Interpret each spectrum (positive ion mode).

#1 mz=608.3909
strong (>30%): 133.0866 [C6H13O3+] 89.0605 [C4H9O2+] 177.1132 [C8H17O4+]
medium (5-30%): 591.3647 [C26H55O14+ (NH3 lost)] 267.1588 221.1391 [C10H21O5+] 608.3897 [C26H58NO14+ (precursor)] 134.0899 592.3676 87.0447 [C4H7O2+]
Call: Tentative: HO-PEG13-OH (C26H54O14, [M+NH4]+), OCCOCCOCCOCCOCCOCCOCCOCCOCCOCCOCCOCCOCCO, or a close isomer. Retention 3.4 min.

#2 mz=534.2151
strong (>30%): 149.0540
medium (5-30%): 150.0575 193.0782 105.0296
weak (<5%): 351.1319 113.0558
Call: No confident match or formula. Retention 6.4 min.

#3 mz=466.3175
strong (>30%): 337.2545 412.2860 [C26H38NO3+ (3 H2O lost)] 319.2428 [C24H31+] 227.1427 [C16H19O+] 145.1010 [C11H13+] 209.1341 [C16H17+] 159.1175 [C12H15+] 199.1485 [C15H19+] 325.2531 338.2588
Call: Tentative: glycocholic acid (C26H43NO6, [M+H]+), CC(CCC(=O)NCC(=O)O)C1CCC2C3C(O)CC4CC(O)CCC4(C)C3CC(O)C12C, or a close isomer. The spectrum does not separate it from glycohyocholic acid (CC(CCC(=O)NCC(=O)O)C1CCC2C3C(O)C(O)C4CC(O)CCC4(C)C3CCC12C). Retention 4.4 min.

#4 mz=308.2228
strong (>30%): 308.2229 [C18H30NO3+ (precursor)] 290.2125 [C18H28NO2+ (H2O lost)]
medium (5-30%): 291.2157 262.2177 [C17H28NO+ (CH2O2 lost)] 179.1309 136.0761 [C8H10NO+] 122.0602 [C7H8NO+]
weak (<5%): 192.1389 [C12H18NO+] 123.0692 263.2200
Call: C18H30NO3+; most likely C18H29NO3 as [M+H]+. No structure assigned. Likely class: Pyridines and derivatives. Retention 4.3 min.

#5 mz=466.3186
strong (>30%): 412.2873 [C26H38NO3+ (3 H2O lost)] 337.2549 159.1172 [C12H15+] 227.1437 [C16H19O+] 199.1485 [C15H19+] 161.1336 [C12H17+] 319.2423 [C24H31+] 213.1636 [C16H21+] 126.0218 147.1180 [C11H15+]
Call: Formula C26H43NO6, ion [M+H]+. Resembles glycocholic acid (CC(CCC(=O)NCC(=O)O)C1CCC2C3C(O)CC4CC(O)CCC4(C)C3CC(O)C12C) but not peak for peak; possibly an isomer. The isomer glycohyocholic acid (CC(CCC(=O)NCC(=O)O)C1CCC2C3C(O)C(O)C4CC(O)CCC4(C)C3CCC12C) fits about as well. Retention 4.3 min.

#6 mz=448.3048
strong (>30%): 337.2510 [C24H33O+] 412.2834 [C26H38NO3+ (2 H2O lost)] 319.2402 [C24H31+] 213.1629 [C16H21+] 199.1473 [C15H19+] 227.1426 [C16H19O+]
medium (5-30%): 338.2553 158.0806 [C7H12NO3+] 355.2612 159.1160 [C12H15+]
Call: C26H43NO6, seen as [M+H-H2O]+. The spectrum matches glycocholic acid, CC(CCC(=O)NCC(=O)O)C1CCC2C3C(O)CC4CC(O)CCC4(C)C3CC(O)C12C (MSI level 2). Alternative with the same formula: glycohyocholic acid (CC(CCC(=O)NCC(=O)O)C1CCC2C3C(O)C(O)C4CC(O)CCC4(C)C3CCC12C). Retention 4.8 min.

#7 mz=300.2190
strong (>30%): 85.0294 [C4H5O2+]
medium (5-30%): 300.2200 [C16H30NO4+ (precursor)] 139.1116 [C9H15O+] 144.1044 241.1426 [C13H21O4+ (C3H9N lost)] 111.1172 [C8H15+] 105.0713 [C8H9+] 149.0616 171.0663 [C8H11O4+] 121.1028 [C9H13+]
Call: Ion formula C16H30NO4+; adduct and structure open. Retention 4.1 min.

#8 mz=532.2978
strong (>30%): 335.2404 460.2541 [C26H38NO4S+ (H8O4 lost)] 126.0229 [C2H8NO3S+] 353.2499 478.2670 [C26H40NO5S+ (3 H2O lost)] 208.0642 [C7H14NO4S+]
medium (5-30%): 336.2424 317.2285 227.1438 461.2571
Call: C26H46NO8S+; most likely C26H45NO8S as [M+H]+. No structure assigned. Likely class: Steroids and steroid derivatives. Retention 3.8 min.
Structure candidates for C26H45NO8S [M+H]+, most likely first: CC(CCC(=O)NCCS(=O)(=O)O)C1CCC2C3C(O)CC4C(O)C(O)CCC4(C)C3CC(O)C12C: 0.05; CC(CCC(=O)NCCS(=O)(=O)O)C1CCC2C3C(O)C(O)C4CC(O)CCC4(C)C3CC(O)C12C (in silico): 0.04; CC(CCC(=O)NCCS(=O)(=O)O)C1CCC2(O)C3C(O)CC4CC(O)CC(O)C4(C)C3CCC12C: 0.04; none of these: 0.87

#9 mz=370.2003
strong (>30%): 119.0835 [C9H11+] 105.0682 [C8H9+] 189.1610 133.0993 [C10H13+] 91.0533 [C7H7+] 147.1144
medium (5-30%): 132.0096 122.0246 [C6H4NO2+] 93.0688 [C7H9+] 123.1150 [C9H15+]
Call: C19H32NO4S+; most likely C19H31NO4S as [M+H]+. No structure assigned. Retention 5.2 min.

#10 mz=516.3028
strong (>30%): 126.0225 [C2H8NO3S+] 337.2548 462.2709 [C26H40NO4S+ (3 H2O lost)] 355.2657 480.2810 [C26H42NO5S+ (2 H2O lost)]
medium (5-30%): 159.1177 [C12H15+] 161.1331 [C12H17+] 319.2437 463.2733 208.0643 [C7H14NO4S+ from *C(C)CCC(=O)NCCS(=O)(=O)O]
Call: taurohyocholic acid, C26H45NO7S, [M+H]+, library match (level 2). SMILES CC(CCC(=O)NCCS(=O)(=O)O)C1CCC2C3C(O)C(O)C4CC(O)CCC4(C)C3CCC12C. Retention 4.2 min.

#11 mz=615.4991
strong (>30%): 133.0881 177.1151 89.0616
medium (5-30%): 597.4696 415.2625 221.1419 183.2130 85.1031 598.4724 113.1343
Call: No confident match or formula. Retention 7.4 min.

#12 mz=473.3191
strong (>30%): 361.1931 [C21H30O3P+] 305.1287 [C17H22O3P+] 362.1970
medium (5-30%): 249.0683 417.2567 [C25H38O3P+ (C4H8 lost)] 106.0490 306.1341 418.2609 326.2866
weak (<5%): 471.3651
Call: C29H46O3P+; most likely C29H45O3P as [M+H]+. No structure assigned. Likely class: Benzene and substituted derivatives. Retention 9.3 min.
Structure candidates for C29H45O3P [M+H]+, most likely first: CC(C)(C)c1ccc(OP(C)(=O)Oc2ccc(C(C)(C)C)cc2C(C)(C)C)c(C(C)(C)C)c1: 0.25; bis(2,4-ditert-butylphenyl) methyl phosphite, COP(Oc1ccc(C(C)(C)C)cc1C(C)(C)C)Oc1ccc(C(C)(C)C)cc1C(C)(C)C: 0.14; Cc1cc(C(C)(C)C)c(OP(O)Oc2ccc(C(C)(C)C)cc2C(C)(C)C)c(C(C)(C)C)c1: 0.11; none of these: 0.50

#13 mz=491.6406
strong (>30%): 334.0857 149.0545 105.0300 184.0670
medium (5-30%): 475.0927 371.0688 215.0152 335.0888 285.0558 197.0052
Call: No annotation. Retention 6.1 min.

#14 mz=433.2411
strong (>30%): 227.1261 [C12H19O4+] 125.0949 [C8H13O+] 245.1368 [C12H21O5+] 189.1106 [C9H17O4+]
medium (5-30%): 171.1001 [C9H15O3+] 97.1006 [C7H13+] 415.2304 [C21H35O8+ (H2O lost)] 397.2199 [C21H33O7+ (2 H2O lost)] 228.1295 107.0845 [C8H11+]
Call: Tentative composition C21H37O9+. Retention 4.9 min.

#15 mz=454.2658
strong (>30%): 297.2237 253.1964
medium (5-30%): 298.2260 279.2113 454.2671 157.1015 [C12H13+] 239.1803 255.2105 [C19H27+] 159.1183 145.1032 [C8H17S+]
Call: Ion formula C24H40NO5S+; adduct and structure open. Likely class: Steroids and steroid derivatives. Retention 4.2 min.

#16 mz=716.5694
strong (>30%): 264.2681 [C18H34N+] 518.4938 [C34H64NO2+]
medium (5-30%): 536.5032 [C34H66NO3+] 265.2708 252.2680 [C17H34N+] 519.4960 282.2800 [C18H36NO+] 698.5591 [C40H76NO8+ (H2O lost)] 537.5076 506.4928 [C33H64NO2+]
Call: C40H78NO9+; most likely C40H77NO9 as [M+H]+. No structure assigned. Likely class: Sphingolipids. Retention 9.7 min.

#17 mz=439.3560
strong (>30%): 439.3560 [C30H47O2+ (precursor)]
weak (<5%): 287.2354 [C20H31O+] 135.1176 [C10H15+] 301.2142 [C20H29O2+] 233.1536 [C15H21O2+] 123.1167 [C9H15+] 189.1655 [C14H21+] 109.1010 [C8H13+] 137.1313 [C10H17+] 121.1007 [C9H13+]
Call: C30H47O2+; most likely C30H46O2 as [M+H]+. No structure assigned. Likely class: Prenol lipids. Retention 9.1 min.
Structure candidates for C30H46O2 [M+H]+, most likely first: Olean-12-ene-3,11-dione, CC1(C)CCC2(C)CCC3(C)C(=CC(=O)C4C5(C)CCC(=O)C(C)(C)C5CCC43C)C2C1: 0.07; CC1CCC2(C)CCC3(C)C(=CC(=O)C4C5(C)CCC(=O)C(C)(C)C5CCC43C)C2C1C: 0.03; none of these: 0.90

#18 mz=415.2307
strong (>30%): 125.0951 [C8H13O+] 97.1003 [C7H13+] 227.1254 [C12H19O4+] 189.1110 [C9H17O4+]
medium (5-30%): 171.1002 [C9H15O3+] 415.2309 [C21H35O8+ (precursor)] 83.0853 [C6H11+] 107.0843 [C8H11+] 126.0984 133.1002 [C10H13+]
Call: Ion formula C21H35O8+; adduct and structure open. Retention 4.9 min.

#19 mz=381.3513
strong (>30%): 159.1161 [C12H15+] 145.1006 [C11H13+] 381.3517 [C28H45+ (precursor)] 147.1156 [C11H15+] 133.1003 [C10H13+] 95.0859 [C7H11+] 105.0694 [C8H9+]
medium (5-30%): 131.0851 [C10H11+] 81.0701 [C6H9+] 109.1011 [C8H13+]
Call: Ion formula C28H45+; adduct and structure open. Retention 9.0 min.

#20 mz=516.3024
strong (>30%): 126.0224 [C2H8NO3S+] 337.2546 462.2702 [C26H40NO4S+ (3 H2O lost)] 355.2650 480.2806 [C26H42NO5S+ (2 H2O lost)]
medium (5-30%): 159.1175 [C12H15+] 161.1329 [C12H17+] 319.2434 463.2738 208.0649 [C7H14NO4S+ from *C(C)CCC(=O)NCCS(=O)(=O)O]
Call: Putatively taurohyocholic acid (C26H45NO7S, [M+H]+): CC(CCC(=O)NCCS(=O)(=O)O)C1CCC2C3C(O)C(O)C4CC(O)CCC4(C)C3CCC12C. Retention 4.2 min.

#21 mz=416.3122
strong (>30%): 323.2695 [C24H35+ (C2H7NO3 lost)] 341.2808 [C24H37O+ (C2H5NO2 lost)] 161.1306 [C12H17+] 135.1155 [C10H15+] 107.0846 [C8H11+] 159.1145 147.1152 [C11H15+] 215.1762 213.1617 [C16H21+] 187.1463 [C14H19+]
Call: Ion formula C26H42NO3+; adduct and structure open. Likely class: Steroids and steroid derivatives. Retention 5.1 min.

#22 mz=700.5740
strong (>30%): 264.2684 [C18H34N+]
medium (5-30%): 265.2715 520.5093 [C34H66NO2+] 252.2679 [C17H34N+] 282.2800 [C18H36NO+] 697.5553 502.4976 [C34H64NO+] 682.5590 [C40H76NO7+ (H2O lost)] 521.5128
weak (<5%): 698.5626
Call: HexCer 18:1;O2/16:0, C40H77NO8, [M+H]+; hexosylceramide by its class-specific fragments. Retention 10.0 min.

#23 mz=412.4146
strong (>30%): 395.3903 [C26H51O2+ (NH3 lost)] 394.4032 [C26H52NO+ (H2O lost)] 412.4148 [C26H54NO2+ (precursor)]
medium (5-30%): 109.1008 [C8H13+] 95.0862 [C7H11+] 85.1015 [C6H13+] 396.3899 81.0713 [C6H9+] 97.1017 [C7H13+] 133.1011
Call: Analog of Arachidoyl Ethanolamide (CCCCCCCCCCCCCCCCCCCC(=O)NCCO); mass difference +56.0626, +C4H8. Ion C26H54NO2+, neutral C26H53NO2. Most simply C4H8 more (longer chain), position undetermined. The formula is firmer than the structure. Retention 10.1 min.

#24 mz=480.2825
strong (>30%): 126.0223 [C2H8NO3S+] 199.1485 [C15H19+] 462.2708 [C26H40NO4S+ (H2O lost)] 337.2547 159.1166 [C12H15+] 208.0629 [C7H14NO4S+] 213.1654 161.1336 [C12H17+] 211.1494
medium (5-30%): 185.1333 [C14H17+]
Call: Tentative composition C26H42NO5S+. Likely class: Steroids and steroid derivatives. Retention 3.9 min.

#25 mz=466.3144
strong (>30%): 412.2831 [C26H38NO3+ (3 H2O lost)] 337.2508 [C24H33O+] 319.2404 [C24H31+] 413.2866
medium (5-30%): 227.1415 [C16H19O+] 158.0802 [C7H12NO3+] 209.1310 [C16H17+] 338.2542 213.1624 [C16H21+] 199.1465 [C15H19+]
Call: [M+H]+ of C26H43NO6. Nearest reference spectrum glycocholic acid, CC(CCC(=O)NCC(=O)O)C1CCC2C3C(O)CC4CC(O)CCC4(C)C3CC(O)C12C; the fit is partial, so an isomer is as likely. The spectrum does not separate it from glycohyocholic acid (CC(CCC(=O)NCC(=O)O)C1CCC2C3C(O)C(O)C4CC(O)CCC4(C)C3CCC12C). Class: Steroids and steroid derivatives. Retention 4.8 min.

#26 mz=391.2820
strong (>30%): 355.2604 [C24H35O2+ (2 H2O lost)]
medium (5-30%): 159.1151 [C12H15+] 213.1618 [C16H21+] 337.2522 [C24H33O+ (3 H2O lost)] 145.1005 [C11H13+] 107.0848 [C8H11+] 133.0999 [C10H13+] 255.2065 147.1155 [C11H15+] 121.0998 [C9H13+]
Call: Tentative composition C24H39O4+. Retention 5.0 min.

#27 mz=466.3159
strong (>30%): 337.2526 [C24H33O+] 412.2852 [C26H38NO3+ (3 H2O lost)] 355.2622 [C24H35O2+] 430.2957 [C26H40NO4+ (2 H2O lost)] 319.2411 [C24H31+] 159.1162 [C12H15+] 161.1319 [C12H17+]
medium (5-30%): 338.2561 147.1161 [C11H15+] 199.1478 [C15H19+]
Call: glycohyocholic acid, C26H43NO6, [M+H]+, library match (level 2). SMILES CC(CCC(=O)NCC(=O)O)C1CCC2C3C(O)C(O)C4CC(O)CCC4(C)C3CCC12C. Retention 4.6 min.

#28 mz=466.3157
strong (>30%): 337.2518 [C24H33O+] 412.2844 [C26H38NO3+ (3 H2O lost)] 355.2625 [C24H35O2+] 293.0580 430.2950 [C26H40NO4+ (2 H2O lost)] 319.2415 [C24H31+] 159.1163 [C12H15+] 161.1320 [C12H17+] 147.1165 [C11H15+]
medium (5-30%): 338.2545
Call: [M+H]+, C26H43NO6, C1C(O)CCC2(C)C1C(O)C(O)C1C3CCC(C(C)CCC(=O)NCC(=O)O)C3(C)CCC12, glycohyocholic acid [level 2] Stereochemistry is not determined. Belongs to Lipids and lipid-like molecules / Steroids and steroid derivatives. Retention 4.6 min.

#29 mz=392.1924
strong (>30%): 253.1601 159.0811 [C11H11O+] 133.0655 [C9H9O+] 157.0660
medium (5-30%): 271.1712 254.1644 107.0859 [C8H11+] 197.0967 [C14H13O+] 160.0849 145.0655 [C10H9O+]
Call: Ion formula C21H30NO4S+; adduct and structure open. Likely class: Steroids and steroid derivatives. Retention 3.4 min.

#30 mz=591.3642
strong (>30%): 133.0864 [C6H13O3+ from *CCOCCOCCO] 89.0604 [C4H9O2+ from *CCOCCO] 177.1136 [C8H17O4+ from *CCOCCOCCOCCO]
medium (5-30%): 87.0449 [C4H7O2+] 134.0901 221.1391 [C10H21O5+ from *CCOCCOCCOCCOCCO]
weak (<5%): 90.0636 131.0706 [C6H11O3+] 175.0981 [C8H15O4+] 591.3608 [C26H55O14+ (precursor)]
Call: [M+H]+ of HO-PEG13-OH (C26H54O14); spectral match. OCCOCCOCCOCCOCCOCCOCCOCCOCCOCCOCCOCCOCCO. Retention 3.4 min.

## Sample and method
Sample origin: Homo sapiens
Acquired on: maXis
Preparation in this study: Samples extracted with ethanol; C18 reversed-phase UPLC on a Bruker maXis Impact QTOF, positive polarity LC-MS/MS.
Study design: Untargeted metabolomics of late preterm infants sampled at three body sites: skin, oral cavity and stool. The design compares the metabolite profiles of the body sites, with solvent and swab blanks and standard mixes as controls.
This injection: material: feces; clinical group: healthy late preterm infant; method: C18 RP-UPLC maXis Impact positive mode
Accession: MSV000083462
